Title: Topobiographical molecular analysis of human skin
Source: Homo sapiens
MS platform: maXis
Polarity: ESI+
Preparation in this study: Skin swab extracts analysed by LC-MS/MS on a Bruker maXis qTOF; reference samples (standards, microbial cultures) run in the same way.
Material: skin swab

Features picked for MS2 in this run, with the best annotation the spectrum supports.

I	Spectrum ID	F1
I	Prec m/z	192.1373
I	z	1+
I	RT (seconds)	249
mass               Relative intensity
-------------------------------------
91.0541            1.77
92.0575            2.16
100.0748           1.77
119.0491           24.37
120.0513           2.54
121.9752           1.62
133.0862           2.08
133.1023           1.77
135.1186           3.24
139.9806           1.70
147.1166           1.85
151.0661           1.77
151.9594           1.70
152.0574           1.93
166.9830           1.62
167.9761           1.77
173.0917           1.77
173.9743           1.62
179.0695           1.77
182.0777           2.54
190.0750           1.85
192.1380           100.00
Composition C12H18NO+; not identified further. Confidence 0.92.
Annotated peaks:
m/z 192.1380 precursor
m/z 147.1166 C11H15+ loss of CH3NO
m/z 133.1023 C10H13+ loss of C2H5NO
m/z 119.0491 C8H7O+ loss of C4H11N
m/z 100.0748 C5H10NO+ loss of C7H8
m/z 91.0541 C7H7+

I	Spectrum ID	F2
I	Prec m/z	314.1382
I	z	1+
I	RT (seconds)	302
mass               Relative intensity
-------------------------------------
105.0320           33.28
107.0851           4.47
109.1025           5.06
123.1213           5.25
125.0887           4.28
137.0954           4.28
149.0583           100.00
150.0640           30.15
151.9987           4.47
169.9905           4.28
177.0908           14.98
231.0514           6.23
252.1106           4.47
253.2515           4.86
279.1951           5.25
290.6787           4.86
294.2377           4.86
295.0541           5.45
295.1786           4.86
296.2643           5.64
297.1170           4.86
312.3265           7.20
Composition C18H20NO4+; not identified further. Confidence 0.94.
Annotated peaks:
m/z 177.0908 C11H13O2+
m/z 149.0583 C9H9O2+
m/z 137.0954 C9H13O+
m/z 107.0851 C8H11+
m/z 105.0320 C7H5O+

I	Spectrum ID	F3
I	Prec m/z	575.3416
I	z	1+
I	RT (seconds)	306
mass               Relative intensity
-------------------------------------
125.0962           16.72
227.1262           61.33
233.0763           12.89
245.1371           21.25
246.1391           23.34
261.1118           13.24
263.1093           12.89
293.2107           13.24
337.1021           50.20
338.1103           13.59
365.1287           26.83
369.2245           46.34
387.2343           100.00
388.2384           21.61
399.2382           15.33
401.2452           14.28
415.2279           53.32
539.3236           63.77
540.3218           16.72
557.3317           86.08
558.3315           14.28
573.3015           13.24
Likely formula C29H50O11 ([M+H]+, ion C29H51O11+). Class: Glycerolipids. Confidence 0.91.
Annotated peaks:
m/z 557.3317 C29H49O10+ loss of H2O
m/z 539.3236 C29H47O9+ loss of 2 H2O
m/z 415.2279 C21H35O8+
m/z 399.2382 C21H35O7+
m/z 387.2343 C20H35O7+
m/z 369.2245 C20H33O6+
m/z 293.2107 C18H29O3+
m/z 263.1093 C11H19O7+
m/z 261.1118 C15H17O4+
m/z 245.1371 C12H21O5+
m/z 227.1262 C12H19O4+
m/z 125.0962 C8H13O+

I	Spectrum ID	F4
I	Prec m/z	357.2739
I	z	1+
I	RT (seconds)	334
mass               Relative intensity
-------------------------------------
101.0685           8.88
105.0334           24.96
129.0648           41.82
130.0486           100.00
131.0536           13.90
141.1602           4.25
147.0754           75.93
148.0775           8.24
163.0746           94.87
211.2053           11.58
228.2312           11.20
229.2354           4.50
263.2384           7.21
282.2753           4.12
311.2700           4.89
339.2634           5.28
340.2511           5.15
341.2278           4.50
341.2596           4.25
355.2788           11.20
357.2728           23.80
[M+H]+ of C19H36N2O4: Gln-C14:0, CCCCCCCCCCCCCC(=O)NC(CCC(N)=O)C(=O)O, or an isomer much like it. Class: Carboxylic acids and derivatives. Confidence 0.90.
Chance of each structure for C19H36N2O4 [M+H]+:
Gln-C14:0, CCCCCCCCCCCCCC(=O)NC(CCC(N)=O)C(=O)O, p=46%
other, p=54%
Annotated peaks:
m/z 357.2728 precursor
m/z 339.2634 C19H35N2O3+ loss of H2O
m/z 311.2700 C18H35N2O2+ loss of CH2O2
m/z 282.2753 C18H36NO+ loss of CHNO3
m/z 263.2384 C18H31O+ loss of CH6N2O3
m/z 228.2312 C14H30NO+
m/z 211.2053 C14H27O+
m/z 163.0746 C10H11O2+
m/z 147.0754 C5H11N2O3+
m/z 130.0486 C5H8NO3+
m/z 129.0648 C5H9N2O2+
m/z 105.0334 C7H5O+
m/z 101.0685 C4H9N2O+

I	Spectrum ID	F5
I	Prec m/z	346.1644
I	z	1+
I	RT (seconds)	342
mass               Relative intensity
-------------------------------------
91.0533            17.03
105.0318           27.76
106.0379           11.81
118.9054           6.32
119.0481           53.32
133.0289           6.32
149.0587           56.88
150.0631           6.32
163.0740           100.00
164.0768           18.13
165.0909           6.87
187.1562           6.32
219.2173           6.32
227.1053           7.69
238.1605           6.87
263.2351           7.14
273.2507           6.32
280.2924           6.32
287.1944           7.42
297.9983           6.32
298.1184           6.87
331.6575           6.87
Likely formula C19H20O5 ([M+NH4]+, ion C19H24NO5+). Class: Benzene and substituted derivatives. Confidence 0.93.
Chance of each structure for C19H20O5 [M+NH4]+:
2-(2-benzoyloxyethoxy)ethyl 4-methylbenzoate, Cc1ccc(C(=O)OCCOCCOC(=O)c2ccccc2)cc1, p=40%
other, p=60%
Annotated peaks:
m/z 238.1605 C17H20N+
m/z 227.1053 C15H15O2+
m/z 165.0909 C10H13O2+
m/z 163.0740 C10H11O2+
m/z 149.0587 C9H9O2+
m/z 133.0289 C8H5O2+
m/z 119.0481 C8H7O+
m/z 105.0318 C7H5O+
m/z 91.0533 C7H7+

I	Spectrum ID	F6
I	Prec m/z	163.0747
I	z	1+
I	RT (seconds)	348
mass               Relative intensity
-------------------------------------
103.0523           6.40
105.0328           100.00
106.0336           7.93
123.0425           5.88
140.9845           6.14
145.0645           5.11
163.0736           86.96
Composition C10H11O2+; not identified further. Confidence 1.00.
Chance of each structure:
Allyl benzoate, C=CCOC(=O)c1ccccc1 as [M+H]+, p=21%
Benzoylacetone, CC(=O)CC(=O)c1ccccc1 as [M+H]+, p=11%
3-hydroxypropyl benzoate, O=C(OCCCO)c1ccccc1 as [M+H-H2O]+, p=6%
other, p=62%
Annotated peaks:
m/z 163.0736 precursor
m/z 145.0645 C10H9O+ loss of H2O
m/z 123.0425 C7H7O2+ loss of C3H4
m/z 105.0328 C7H5O+ loss of C3H6O
m/z 103.0523 C8H7+ loss of C2H4O2

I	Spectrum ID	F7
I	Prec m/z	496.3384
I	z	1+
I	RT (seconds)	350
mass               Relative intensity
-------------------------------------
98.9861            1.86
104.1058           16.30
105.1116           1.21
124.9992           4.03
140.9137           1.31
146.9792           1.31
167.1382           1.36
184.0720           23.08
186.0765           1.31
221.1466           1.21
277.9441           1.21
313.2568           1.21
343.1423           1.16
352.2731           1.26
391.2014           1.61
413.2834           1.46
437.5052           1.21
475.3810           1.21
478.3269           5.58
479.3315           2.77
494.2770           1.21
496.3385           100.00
Composition C24H51NO7P+; not identified further. Class: Glycerophospholipids. Confidence 1.00.
Annotated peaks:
m/z 496.3385 precursor
m/z 478.3269 C24H49NO6P+ loss of H2O
m/z 184.0720 C5H15NO4P+
m/z 124.9992 C2H6O4P+
m/z 104.1058 C5H14NO+

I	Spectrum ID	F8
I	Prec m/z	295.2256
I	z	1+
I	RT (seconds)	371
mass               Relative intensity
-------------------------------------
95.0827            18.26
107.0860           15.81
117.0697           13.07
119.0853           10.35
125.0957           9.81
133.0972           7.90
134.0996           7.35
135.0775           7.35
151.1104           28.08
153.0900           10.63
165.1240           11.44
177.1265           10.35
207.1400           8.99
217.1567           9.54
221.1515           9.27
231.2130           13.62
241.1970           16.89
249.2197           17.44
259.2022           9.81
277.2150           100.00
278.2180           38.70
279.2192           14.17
Composition C18H31O3+; not identified further. Confidence 0.99.
Annotated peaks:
m/z 277.2150 C18H29O2+ loss of H2O
m/z 259.2022 C18H27O+ loss of 2 H2O
m/z 249.2197 C17H29O+ loss of CH2O2
m/z 221.1515 C14H21O2+ loss of C4H10O
m/z 217.1567 C15H21O+ loss of C3H10O2
m/z 177.1265 C12H17O+
m/z 153.0900 C9H13O2+
m/z 151.1104 C10H15O+
m/z 125.0957 C8H13O+
m/z 119.0853 C9H11+
m/z 117.0697 C9H9+
m/z 107.0860 C8H11+

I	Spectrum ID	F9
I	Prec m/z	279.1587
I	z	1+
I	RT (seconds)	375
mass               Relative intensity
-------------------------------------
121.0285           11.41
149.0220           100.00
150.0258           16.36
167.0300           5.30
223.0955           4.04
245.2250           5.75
Likely formula C16H22O4 ([M+H]+, ion C16H23O4+). Class: Benzene and substituted derivatives. Confidence 0.90.
Chance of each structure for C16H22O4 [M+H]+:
Octyl hydrogen phthalate, CCCCCCCCOC(=O)c1ccccc1C(=O)O, p=7%
Diisobutyl phthalate, CC(C)COC(=O)c1ccccc1C(=O)OCC(C)C, p=5%
other, p=88%
Annotated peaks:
m/z 223.0955 C12H15O4+ loss of C4H8
m/z 149.0220 C8H5O3+
m/z 121.0285 C7H5O2+

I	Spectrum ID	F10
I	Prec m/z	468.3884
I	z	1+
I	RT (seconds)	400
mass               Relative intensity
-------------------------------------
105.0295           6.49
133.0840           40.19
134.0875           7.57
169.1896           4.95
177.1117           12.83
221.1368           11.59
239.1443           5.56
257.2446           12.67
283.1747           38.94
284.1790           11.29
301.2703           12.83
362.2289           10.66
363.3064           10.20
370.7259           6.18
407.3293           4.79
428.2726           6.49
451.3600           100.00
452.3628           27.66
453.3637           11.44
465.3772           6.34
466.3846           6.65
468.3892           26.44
Likely formula C24H50O7 ([M+NH4]+, ion C24H54NO7+). Class: Organooxygen compounds. Confidence 0.90.
Chance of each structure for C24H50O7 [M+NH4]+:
Hexaethylene glycol monododecyl ether, CCCCCCCCCCCCOCCOCCOCCOCCOCCOCCO, p=37%
other, p=63%
Annotated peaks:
m/z 451.3600 C24H51O7+ loss of NH3
m/z 363.3064 C20H43O5+
m/z 283.1747 C12H27O7+
m/z 257.2446 C16H33O2+

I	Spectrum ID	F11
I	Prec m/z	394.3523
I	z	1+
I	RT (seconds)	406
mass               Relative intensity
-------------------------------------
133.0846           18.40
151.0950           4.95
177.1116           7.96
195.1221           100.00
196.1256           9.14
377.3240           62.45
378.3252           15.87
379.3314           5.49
Likely formula C21H44O5 ([M+NH4]+, ion C21H48NO5+). Class: Organooxygen compounds. Confidence 0.91.
Chance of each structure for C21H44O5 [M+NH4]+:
2-[2-[2-(2-tridecoxyethoxy)ethoxy]ethoxy]ethanol, CCCCCCCCCCCCCOCCOCCOCCOCCO, p=25%
2-[2-[2-[2-(11-methyldodecoxy)ethoxy]ethoxy]ethoxy]ethanol, CC(C)CCCCCCCCCCOCCOCCOCCOCCO, p=3%
other, p=72%
Annotated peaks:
m/z 377.3240 C21H45O5+ loss of NH3
m/z 195.1221 C8H19O5+
m/z 151.0950 C6H15O4+

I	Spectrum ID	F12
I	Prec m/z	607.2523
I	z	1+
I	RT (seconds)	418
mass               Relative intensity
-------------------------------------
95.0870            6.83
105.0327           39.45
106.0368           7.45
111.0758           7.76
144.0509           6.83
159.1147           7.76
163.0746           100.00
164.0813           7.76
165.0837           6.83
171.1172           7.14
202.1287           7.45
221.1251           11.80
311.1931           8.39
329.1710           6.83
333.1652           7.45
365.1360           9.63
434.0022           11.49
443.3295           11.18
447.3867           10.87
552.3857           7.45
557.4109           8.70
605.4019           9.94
Composition C34H39O10+; not identified further. This ion alone may not settle the call. Confidence 0.96.
Annotated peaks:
m/z 365.1360 C22H21O5+
m/z 329.1710 C20H25O4+
m/z 171.1172 C13H15+
m/z 163.0746 C10H11O2+
m/z 159.1147 C12H15+
m/z 105.0327 C7H5O+

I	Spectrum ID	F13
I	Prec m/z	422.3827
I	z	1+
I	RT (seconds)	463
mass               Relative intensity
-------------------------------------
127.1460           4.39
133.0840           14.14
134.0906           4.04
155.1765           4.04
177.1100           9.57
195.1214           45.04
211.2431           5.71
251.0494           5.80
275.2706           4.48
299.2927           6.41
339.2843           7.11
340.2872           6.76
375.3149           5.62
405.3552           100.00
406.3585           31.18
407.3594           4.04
Likely formula C23H48O5 ([M+NH4]+, ion C23H52NO5+). Class: Organooxygen compounds. Confidence 0.94.
Chance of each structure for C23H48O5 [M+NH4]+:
2-[2-[2-(2-pentadecoxyethoxy)ethoxy]ethoxy]ethanol, CCCCCCCCCCCCCCCOCCOCCOCCOCCO, p=46%
CC(C)CCCC(C)CCCC(C)CCOCCOCCOCCOCCO, p=3%
other, p=51%
Annotated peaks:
m/z 405.3552 C23H49O5+ loss of NH3
m/z 275.2706 C20H35+
m/z 211.2431 C15H31+
m/z 195.1214 C8H19O5+
m/z 127.1460 C9H19+

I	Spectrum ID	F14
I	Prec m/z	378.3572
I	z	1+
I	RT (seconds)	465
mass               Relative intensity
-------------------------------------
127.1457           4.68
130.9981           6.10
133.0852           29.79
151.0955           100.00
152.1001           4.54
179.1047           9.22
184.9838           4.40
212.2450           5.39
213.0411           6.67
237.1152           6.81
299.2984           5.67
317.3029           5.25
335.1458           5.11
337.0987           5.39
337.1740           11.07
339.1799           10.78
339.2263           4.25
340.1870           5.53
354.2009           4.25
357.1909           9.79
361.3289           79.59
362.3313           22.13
Likely formula C21H44O4 ([M+NH4]+, ion C21H48NO4+). Confidence 0.93.
Chance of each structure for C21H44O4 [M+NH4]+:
2-[2-(2-pentadecoxyethoxy)ethoxy]ethanol, CCCCCCCCCCCCCCCOCCOCCOCCO, p=23%
CC(C)CCCCCCCCCCCCOCCOCCOCCO (in silico), p=4%
other, p=73%
Annotated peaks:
m/z 361.3289 C21H45O4+ loss of NH3
m/z 317.3029 C19H41O3+ loss of C2H7NO
m/z 151.0955 C6H15O4+
m/z 127.1457 C9H19+

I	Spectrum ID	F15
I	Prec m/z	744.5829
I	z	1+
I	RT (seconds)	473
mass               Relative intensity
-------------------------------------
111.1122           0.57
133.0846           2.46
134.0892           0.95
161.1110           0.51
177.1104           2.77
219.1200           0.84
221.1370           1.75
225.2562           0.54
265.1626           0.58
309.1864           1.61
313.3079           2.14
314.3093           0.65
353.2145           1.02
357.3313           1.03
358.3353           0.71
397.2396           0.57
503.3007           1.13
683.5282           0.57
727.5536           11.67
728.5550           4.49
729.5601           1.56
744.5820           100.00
Composition C38H82NO12+; not identified further. Class: Organooxygen compounds. Confidence 0.97.
Annotated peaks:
m/z 744.5820 precursor
m/z 727.5536 C38H79O12+ loss of NH3
m/z 683.5282 C36H75O11+ loss of C2H7NO
m/z 503.3007 C22H47O12+
m/z 357.3313 C22H45O3+
m/z 353.2145 C16H33O8+
m/z 313.3079 C20H41O2+
m/z 265.1626 C12H25O6+
m/z 225.2562 C16H33+
m/z 221.1370 C10H21O5+
m/z 219.1200 C10H19O5+
m/z 177.1104 C8H17O4+
m/z 133.0846 C6H13O3+

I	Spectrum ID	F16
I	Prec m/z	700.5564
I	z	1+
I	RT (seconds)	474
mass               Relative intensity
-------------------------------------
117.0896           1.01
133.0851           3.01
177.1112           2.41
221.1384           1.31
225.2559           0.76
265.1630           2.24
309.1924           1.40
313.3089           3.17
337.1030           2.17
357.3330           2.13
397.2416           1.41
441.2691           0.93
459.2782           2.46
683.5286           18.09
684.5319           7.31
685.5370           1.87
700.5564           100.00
Likely formula C36H74O11 ([M+NH4]+, ion C36H78NO11+). Class: Organooxygen compounds. Confidence 0.95.
Chance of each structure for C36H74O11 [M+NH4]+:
CCCCCCCCCCCCCCCCOCCOCCOCCOCCOCCOCCOCCOCCOCCOCCO, p=48%
other, p=52%
Annotated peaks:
m/z 700.5564 precursor
m/z 683.5286 C36H75O11+ loss of NH3
m/z 459.2782 C20H43O11+
m/z 357.3330 C22H45O3+
m/z 313.3089 C20H41O2+
m/z 265.1630 C12H25O6+
m/z 225.2559 C16H33+
m/z 221.1384 C10H21O5+
m/z 177.1112 C8H17O4+
m/z 133.0851 C6H13O3+
m/z 117.0896 C6H13O2+

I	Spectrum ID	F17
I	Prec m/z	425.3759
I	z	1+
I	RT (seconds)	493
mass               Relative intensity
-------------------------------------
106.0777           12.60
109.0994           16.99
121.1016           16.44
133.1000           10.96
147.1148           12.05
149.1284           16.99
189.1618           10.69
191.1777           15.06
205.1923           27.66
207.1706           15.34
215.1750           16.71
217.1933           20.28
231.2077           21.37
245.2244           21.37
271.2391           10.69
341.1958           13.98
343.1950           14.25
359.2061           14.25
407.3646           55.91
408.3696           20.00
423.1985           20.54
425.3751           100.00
Composition C30H49O+; not identified further. Class: Prenol lipids. Confidence 0.98.
Chance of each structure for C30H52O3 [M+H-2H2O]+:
Protopanaxadiol, CC(C)=CCCC(C)(O)C1CCC2(C)C1C(O)CC1C3(C)CCC(O)C(C)(C)C3CCC12C, p=11%
other, p=89%
Annotated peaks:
m/z 425.3751 precursor
m/z 407.3646 C30H47+ loss of H2O
m/z 271.2391 C20H31+
m/z 245.2244 C18H29+
m/z 231.2077 C17H27+
m/z 217.1933 C16H25+
m/z 205.1923 C15H25+
m/z 191.1777 C14H23+
m/z 189.1618 C14H21+
m/z 147.1148 C11H15+
m/z 133.1000 C10H13+
m/z 121.1016 C9H13+
m/z 109.0994 C8H13+

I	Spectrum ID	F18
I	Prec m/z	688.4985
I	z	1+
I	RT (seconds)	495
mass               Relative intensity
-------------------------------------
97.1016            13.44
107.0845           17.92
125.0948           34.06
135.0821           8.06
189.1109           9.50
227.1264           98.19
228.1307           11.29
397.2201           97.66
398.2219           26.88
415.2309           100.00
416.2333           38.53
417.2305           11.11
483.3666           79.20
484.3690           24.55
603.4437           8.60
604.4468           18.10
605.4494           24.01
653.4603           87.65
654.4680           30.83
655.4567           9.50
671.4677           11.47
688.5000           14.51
Composition C37H70NO10+; not identified further. Class: Glycerolipids. Confidence 0.96.
Annotated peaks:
m/z 688.5000 precursor
m/z 671.4677 C37H67O10+ loss of NH3
m/z 653.4603 C37H65O9+ loss of H2O + NH3
m/z 604.4468 C36H62NO6+ loss of CH8O4
m/z 603.4437 C33H63O9+ loss of C4H7NO
m/z 483.3666 C28H51O6+
m/z 415.2309 C21H35O8+
m/z 227.1264 C12H19O4+
m/z 189.1109 C9H17O4+
m/z 125.0948 C8H13O+
m/z 107.0845 C8H11+
m/z 97.1016 C7H13+

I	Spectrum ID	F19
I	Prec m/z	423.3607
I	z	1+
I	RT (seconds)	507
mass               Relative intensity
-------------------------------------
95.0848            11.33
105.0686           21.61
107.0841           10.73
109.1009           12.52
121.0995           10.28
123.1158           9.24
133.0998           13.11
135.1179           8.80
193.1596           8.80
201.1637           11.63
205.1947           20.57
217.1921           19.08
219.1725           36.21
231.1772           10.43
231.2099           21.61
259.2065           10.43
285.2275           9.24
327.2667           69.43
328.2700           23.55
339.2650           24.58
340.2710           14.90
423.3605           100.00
Composition C30H47O+; not identified further. Confidence 0.97.
Annotated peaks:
m/z 423.3605 precursor
m/z 339.2650 C24H35O+ loss of C6H12
m/z 327.2667 C23H35O+ loss of C7H12
m/z 259.2065 C18H27O+
m/z 231.2099 C17H27+
m/z 219.1725 C15H23O+
m/z 217.1921 C16H25+
m/z 205.1947 C15H25+
m/z 201.1637 C15H21+
m/z 193.1596 C13H21O+
m/z 135.1179 C10H15+
m/z 133.0998 C10H13+
m/z 123.1158 C9H15+
m/z 121.0995 C9H13+
m/z 109.1009 C8H13+
m/z 107.0841 C8H11+
m/z 105.0686 C8H9+
m/z 95.0848 C7H11+

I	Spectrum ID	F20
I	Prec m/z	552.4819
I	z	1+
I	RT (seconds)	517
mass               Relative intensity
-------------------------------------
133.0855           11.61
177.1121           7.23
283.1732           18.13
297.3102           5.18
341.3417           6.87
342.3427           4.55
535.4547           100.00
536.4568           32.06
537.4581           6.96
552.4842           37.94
Likely formula C30H62O7 ([M+NH4]+, ion C30H66NO7+). Class: Organooxygen compounds. Confidence 0.93.
Chance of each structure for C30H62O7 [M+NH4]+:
CCCCCCCCCCCCCCCCCCOCCOCCOCCOCCOCCOCCO, p=49%
other, p=51%
Annotated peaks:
m/z 552.4842 precursor
m/z 535.4547 C30H63O7+ loss of NH3
m/z 297.3102 C20H41O+
m/z 283.1732 C12H27O7+

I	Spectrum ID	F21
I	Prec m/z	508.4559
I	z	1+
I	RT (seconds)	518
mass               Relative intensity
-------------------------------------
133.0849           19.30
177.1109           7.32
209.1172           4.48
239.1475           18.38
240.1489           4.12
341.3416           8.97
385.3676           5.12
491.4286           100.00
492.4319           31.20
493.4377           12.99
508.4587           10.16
Likely formula C28H58O6 ([M+NH4]+, ion C28H62NO6+). Class: Organooxygen compounds. Confidence 0.96.
Chance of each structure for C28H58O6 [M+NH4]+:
2-[2-[2-[2-(2-octadecoxyethoxy)ethoxy]ethoxy]ethoxy]ethanol, CCCCCCCCCCCCCCCCCCOCCOCCOCCOCCOCCO, p=44%
other, p=56%
Annotated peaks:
m/z 508.4587 precursor
m/z 491.4286 C28H59O6+ loss of NH3
m/z 239.1475 C10H23O6+

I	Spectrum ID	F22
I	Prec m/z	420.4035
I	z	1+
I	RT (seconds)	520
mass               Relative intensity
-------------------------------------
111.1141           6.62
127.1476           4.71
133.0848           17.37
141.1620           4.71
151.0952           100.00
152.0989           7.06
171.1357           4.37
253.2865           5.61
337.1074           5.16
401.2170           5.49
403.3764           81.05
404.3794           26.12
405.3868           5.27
Likely formula C24H50O4 ([M+NH4]+, ion C24H54NO4+). Confidence 0.95.
Chance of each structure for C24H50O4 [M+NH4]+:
2-[2-(2-octadecoxyethoxy)ethoxy]ethanol, CCCCCCCCCCCCCCCCCCOCCOCCOCCO, p=50%
CC(C)CCCCCCCCCCCCCCCOCCOCCOCCO (in silico), p=3%
other, p=47%
Annotated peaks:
m/z 403.3764 C24H51O4+ loss of NH3
m/z 171.1357 C10H19O2+
m/z 151.0952 C6H15O4+
m/z 141.1620 C10H21+
m/z 127.1476 C9H19+
